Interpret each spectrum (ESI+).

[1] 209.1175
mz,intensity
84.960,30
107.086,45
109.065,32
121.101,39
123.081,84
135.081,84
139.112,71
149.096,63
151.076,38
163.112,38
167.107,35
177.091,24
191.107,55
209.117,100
Composition C12H17O3+; not identified further. Eluted at 5.7 min.
Peak assignments: 209.117 C12H17O3+ precursor; 191.107 C12H15O2+ (loss of H2O); 177.091 C11H13O2+ (loss of CH4O); 167.107 C10H15O2+ (loss of C2H2O); 163.112 C11H15O+ (loss of CH2O2); 151.076 C9H11O2+ (loss of C3H6O); 149.096 C10H13O+ (loss of C2H4O2); 139.112 C9H15O+ (loss of C3H2O2); 135.081 C9H11O+ (loss of C3H6O2); 123.081 C8H11O+ (loss of C4H6O2); 121.101 C9H13+ (loss of C3H4O3); 109.065 C7H9O+; 107.086 C8H11+

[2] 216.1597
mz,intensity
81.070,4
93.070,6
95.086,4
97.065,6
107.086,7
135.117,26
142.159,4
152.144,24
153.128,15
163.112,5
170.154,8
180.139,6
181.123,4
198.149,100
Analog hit: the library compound | CCCC(C)CC(CN)CC(=O)O | [M+H]+ | delta +27.9949 | +CO. Ion C11H22NO3+, neutral C11H21NO3. Treat the relationship as a lead only. Eluted at 5.8 min.
Peak assignments: 198.149 C11H20NO2+ (loss of H2O); 181.123 C11H17O2+ (loss of H2O + NH3); 180.139 C11H18NO+ (loss of 2 H2O); 170.154 C10H20NO+ (loss of CH2O2); 163.112 C11H15O+ (loss of 2 H2O + NH3); 153.128 C10H17O+ (loss of CH5NO2); 152.144 C10H18N+ (loss of CH2O2 + H2O); 135.117 C10H15+ (loss of CH7NO3); 107.086 C8H11+; 97.065 C6H9O+; 95.086 C7H11+; 93.070 C7H9+; 81.070 C6H9+

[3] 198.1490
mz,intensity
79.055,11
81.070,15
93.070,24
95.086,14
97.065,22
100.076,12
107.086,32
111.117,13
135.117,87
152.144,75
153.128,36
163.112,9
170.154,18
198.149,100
Composition C11H20NO2+; not identified further. Eluted at 5.8 min.
Peak assignments: 198.149 C11H20NO2+ precursor; 170.154 C10H20NO+ (loss of CO); 163.112 C11H15O+ (loss of H2O + NH3); 153.128 C10H17O+ (loss of CH3NO); 152.144 C10H18N+ (loss of CH2O2); 135.117 C10H15+ (loss of CH5NO2); 111.117 C8H15+ (loss of C3H5NO2); 107.086 C8H11+ (loss of C3H9NO2); 100.076 C5H10NO+ (loss of C6H10O); 97.065 C6H9O+; 95.086 C7H11+; 93.070 C7H9+; 81.070 C6H9+; 79.055 C6H7+

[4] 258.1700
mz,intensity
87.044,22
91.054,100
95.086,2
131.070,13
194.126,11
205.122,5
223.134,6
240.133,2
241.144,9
Composition C13H24NO4+; not identified further. Eluted at 5.9 min.
Peak assignments: 241.144 C13H21O4+ (loss of NH3); 223.134 C13H19O3+ (loss of H2O + NH3); 205.122 C13H17O2+ (loss of 2 H2O + NH3); 131.070 C6H11O3+; 91.054 C7H7+; 87.044 C4H7O2+

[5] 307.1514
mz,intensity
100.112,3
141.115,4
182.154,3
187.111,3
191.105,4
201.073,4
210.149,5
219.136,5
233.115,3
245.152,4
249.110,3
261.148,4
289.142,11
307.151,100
Likely formula C15H24O5 ([M+Na]+, ion C15H24NaO5+). Eluted at 5.9 min.
Possible structures for C15H24O5 [M+Na]+ (probability): Dihydroartemisinin, CC1CCC2C(C)C(O)OC3OC4(C)CCC1C32OO4: 0.27; CC1CCC2C(C)(CO)OC3OC4(C)CCC1C32OO4: 0.04; CC1CCC2C(C)C(O)OC3OC4(C)OC32C1CC4O: 0.04; something else: 0.65
Peak assignments: 307.151 C15H24NaO5+ precursor; 289.142 C15H22NaO4+ (loss of H2O); 249.110 C12H18NaO4+ (loss of C3H6O); 245.152 C14H22NaO2+ (loss of CH2O3); 233.115 C12H18NaO3+ (loss of C3H6O2); 219.136 C12H20NaO2+ (loss of C3H4O3); 201.073 C7H14NaO5+; 191.105 C10H16NaO2+; 187.111 C13H15O+

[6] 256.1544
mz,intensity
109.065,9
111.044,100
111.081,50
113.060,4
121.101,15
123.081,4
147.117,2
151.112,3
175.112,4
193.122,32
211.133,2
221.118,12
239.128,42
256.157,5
Composition C13H22NO4+; not identified further. Eluted at 5.9 min.
Peak assignments: 256.157 C13H22NO4+ precursor; 239.128 C13H19O4+ (loss of NH3); 221.118 C13H17O3+ (loss of H2O + NH3); 193.122 C12H17O2+ (loss of CH5NO2); 175.112 C12H15O+ (loss of CH7NO3); 121.101 C9H13+; 111.081 C7H11O+; 111.044 C6H7O2+; 109.065 C7H9O+

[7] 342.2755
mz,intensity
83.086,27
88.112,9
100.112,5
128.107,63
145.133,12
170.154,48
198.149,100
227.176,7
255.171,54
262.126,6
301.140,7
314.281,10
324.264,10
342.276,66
Likely formula C18H35N3O3 ([M+H]+, ion C18H36N3O3+). Eluted at 6.0 min.
Peak assignments: 342.276 C18H36N3O3+ precursor; 324.264 C18H34N3O2+ (loss of H2O); 314.281 C17H36N3O2+ (loss of CO); 255.171 C13H23N2O3+ (loss of C5H13N); 227.176 C12H23N2O2+; 198.149 C11H20NO2+; 170.154 C10H20NO+; 145.133 C7H17N2O+; 128.107 C7H14NO+; 100.112 C6H14N+; 88.112 C5H14N+; 83.086 C6H11+

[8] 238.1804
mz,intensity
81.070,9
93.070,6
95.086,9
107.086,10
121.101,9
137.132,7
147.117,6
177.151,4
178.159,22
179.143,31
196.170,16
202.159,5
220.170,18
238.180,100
Composition C14H24NO2+; not identified further. Eluted at 6.0 min.
Peak assignments: 238.180 C14H24NO2+ precursor; 220.170 C14H22NO+ (loss of H2O); 202.159 C14H20N+ (loss of 2 H2O); 196.170 C12H22NO+ (loss of C2H2O); 179.143 C12H19O+ (loss of C2H5NO); 178.159 C12H20N+ (loss of C2H4O2); 177.151 C12H19N+•; 147.117 C11H15+ (loss of C3H9NO2); 137.132 C10H17+; 121.101 C9H13+; 107.086 C8H11+; 95.086 C7H11+; 93.070 C7H9+; 81.070 C6H9+

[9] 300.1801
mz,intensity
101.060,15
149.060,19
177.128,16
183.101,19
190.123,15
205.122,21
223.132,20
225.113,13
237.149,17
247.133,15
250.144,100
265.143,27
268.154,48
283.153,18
Composition C15H26NO5+; not identified further. Eluted at 6.0 min.
Peak assignments: 268.154 C14H22NO4+ (loss of CH4O); 265.143 C15H21O4+ (loss of H2O + NH3); 250.144 C14H20NO3+ (loss of CH6O2); 247.133 C15H19O3+ (loss of 2 H2O + NH3); 237.149 C14H21O3+ (loss of CH5NO2); 225.113 C12H17O4+ (loss of C3H9NO); 223.132 C13H19O3+ (loss of C2H7NO2); 205.122 C13H17O2+ (loss of C2H9NO3); 190.123 C12H16NO+; 183.101 C10H15O3+; 177.128 C12H17O+; 149.060 C9H9O2+; 101.060 C5H9O2+

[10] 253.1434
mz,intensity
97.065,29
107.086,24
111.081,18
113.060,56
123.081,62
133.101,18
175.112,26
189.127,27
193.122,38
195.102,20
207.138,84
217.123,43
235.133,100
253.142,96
Composition C14H21O4+; not identified further. Eluted at 6.0 min.
Peak assignments: 253.142 C14H21O4+ precursor; 235.133 C14H19O3+ (loss of H2O); 217.123 C14H17O2+ (loss of 2 H2O); 207.138 C13H19O2+ (loss of CH2O2); 195.102 C11H15O3+ (loss of C3H6O); 193.122 C12H17O2+ (loss of C2H4O2); 189.127 C13H17O+ (loss of CH2O2 + H2O); 175.112 C12H15O+ (loss of C2H6O3); 133.101 C10H13+; 123.081 C8H11O+; 113.060 C6H9O2+; 111.081 C7H11O+; 107.086 C8H11+; 97.065 C6H9O+

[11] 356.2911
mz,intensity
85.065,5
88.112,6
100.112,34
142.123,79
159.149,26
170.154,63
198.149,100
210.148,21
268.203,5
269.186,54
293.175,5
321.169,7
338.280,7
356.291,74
Likely formula C19H37N3O3 ([M+H]+, ion C19H38N3O3+). Eluted at 6.0 min.
Peak assignments: 356.291 C19H38N3O3+ precursor; 338.280 C19H36N3O2+ (loss of H2O); 269.186 C14H25N2O3+ (loss of C5H13N); 268.203 C14H26N3O2+ (loss of C5H12O); 210.148 C12H20NO2+; 198.149 C11H20NO2+; 170.154 C10H20NO+; 159.149 C8H19N2O+; 142.123 C8H16NO+; 100.112 C6H14N+; 88.112 C5H14N+; 85.065 C5H9O+

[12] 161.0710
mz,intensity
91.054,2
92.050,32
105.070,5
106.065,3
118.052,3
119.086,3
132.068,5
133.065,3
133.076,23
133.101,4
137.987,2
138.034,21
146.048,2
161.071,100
Likely formula C9H8N2O ([M+H]+, ion C9H9N2O+). Eluted at 6.1 min.
Peak assignments: 161.071 C9H9N2O+ precursor; 133.076 C8H9N2+ (loss of CO); 132.068 C8H8N2+•; 106.065 C7H8N+ (loss of C2HNO); 105.070 C8H9+ (loss of CN2O); 92.050 C6H6N+ (loss of C3H3NO); 91.054 C7H7+ (loss of C2H2N2O)

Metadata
Organism or sample type: Pseudo-nitzschia multiseries
Mass spectrometer: Q-Exactive
Sample: extract: filtered (DOM); material: culture dissolved organic matter
Study: Pseudonitzschia Metabolomes
